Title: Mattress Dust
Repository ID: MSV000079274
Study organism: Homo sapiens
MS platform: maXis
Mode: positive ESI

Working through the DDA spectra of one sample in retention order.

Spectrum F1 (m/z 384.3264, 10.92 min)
95.086 5 C7H11+
119.083 3
137.060 3
145.100 6 C11H13+
146.096 3 C10H12N+
158.096 8 C11H12N+
159.115 3 C12H15+
161.097 3 C11H13O+
161.131 5 C12H17+
173.131 3 C13H17+
177.093 3
178.124 4 C11H16NO+
213.162 3 C16H21+
314.281 4 C22H36N+
340.300 4 C24H38N+
366.314 19 C26H40N+
367.321 5
384.326 100 C26H42NO+ (precursor)
Assignment: Best ion formula, uncertain: C26H42NO+.
Structure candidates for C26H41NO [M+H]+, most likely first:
Veracintine, CC1=NC(C(C)C2CCC3C4CC=C5CC(O)CCC5(C)C4CCC23C)CC1 0.07
CC1CC2C3CCC(=O)C3(C)CCC2C2(C)CCC(C=CC3CCNC3)CC12 0.05
CC1=NC(C(C)C2CC3C4CC=C5CC(O)CCC5(C)C4CCC3(C)C2)CC1 0.04
something else 0.84

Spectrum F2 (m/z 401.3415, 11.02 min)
95.086 10 C7H11+
107.085 9 C8H11+
109.103 10 C8H13+
133.100 9 C10H13+
135.116 10 C10H15+
145.101 12 C11H13+
147.116 11 C11H15+
149.133 8 C11H17+
157.101 13 C12H13+
159.116 19 C12H15+
163.111 8 C11H15O+
173.131 10 C13H17+
175.111 26 C12H15O+
247.241 9 C18H31+
365.319 15 C27H41+
383.330 29 C27H43O+
384.332 7
401.341 100 C27H45O2+ (precursor)
Assignment: Ion C27H45O2+, likely [M+H]+ of C27H44O2; structure open. Likely class: Steroids and steroid derivatives.
Structure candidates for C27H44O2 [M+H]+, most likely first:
7-Oxocholesterol, CC(C)CCCC(C)C1CCC2C3C(=O)C=C4CC(O)CCC4(C)C3CCC12C 0.27
CC(C)CCCC(C)C1CCC2C3C(=O)C=C4CCCC(O)C4(C)C3CCC12C 0.07
C=C1CCC(O)CC1=CC=C1CC(O)CC2(C)C1CCC2C(C)CCCC(C)C 0.07
CC(C)CCCC(C)C1CCC2C3C(C=O)=C4CC(O)CCC4(C)C3CCC12C 0.05
CC(C)CCCC(C)C1CCC2C3CC(=O)C4=CC(O)CCC4(C)C3CCC12C (in silico) 0.03
something else 0.51

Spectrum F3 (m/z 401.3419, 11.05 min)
95.086 11 C7H11+
109.101 10 C8H13+
133.101 7 C10H13+
135.116 10 C10H15+
145.101 8 C11H13+
147.116 11 C11H15+
149.132 6 C11H17+
157.101 12 C12H13+
159.116 15 C12H15+
161.095 6 C11H13O+
163.112 8 C11H15O+
175.111 23 C12H15O+
189.127 6 C13H17O+
201.127 6 C14H17O+
365.318 14 C27H41+
383.331 30 C27H43O+
384.333 10
401.341 100 C27H45O2+ (precursor)
Assignment: Ion C27H45O2+, likely [M+H]+ of C27H44O2; structure open. Likely class: Steroids and steroid derivatives.
Structure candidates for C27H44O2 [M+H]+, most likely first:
7-Oxocholesterol, CC(C)CCCC(C)C1CCC2C3C(=O)C=C4CC(O)CCC4(C)C3CCC12C 0.38
CC(C)CCCC(C)C1CCC2C3C(=O)C=C4CCCC(O)C4(C)C3CCC12C 0.10
CC(C)CCCC(C)C1CCC2C3CC=C4CC(O)CC(=O)C4(C)C3CCC12C 0.06
alfacalcidol, C=C1C(=CC=C2CCCC3(C)C2CCC3C(C)CCCC(C)C)CC(O)CC1O 0.05
CC(C)CCCC(C)C1CCC2C3=C(C(=O)CC21C)C1(C)CCC(O)CC1CC3 0.04
something else 0.37

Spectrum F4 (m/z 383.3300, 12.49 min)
95.085 8 C7H11+
107.085 9 C8H11+
109.101 10 C8H13+
121.101 7 C9H13+
123.082 7
135.117 13 C10H15+
145.099 9 C11H13+
147.080 7 C10H11O+
149.095 11 C10H13O+
149.133 13 C11H17+
157.099 8
161.094 23 C11H13O+
163.110 16 C11H15O+
163.148 16 C12H19+
175.111 24 C12H15O+
177.161 11
247.241 27 C18H31+
383.329 100 C27H43O+ (precursor)
Assignment: Level 2: C27H42O | [M+H]+ | CC(C)CCCC(C)C1CCC2C3=CC=C4CC(=O)CCC4(C)C3CCC21C
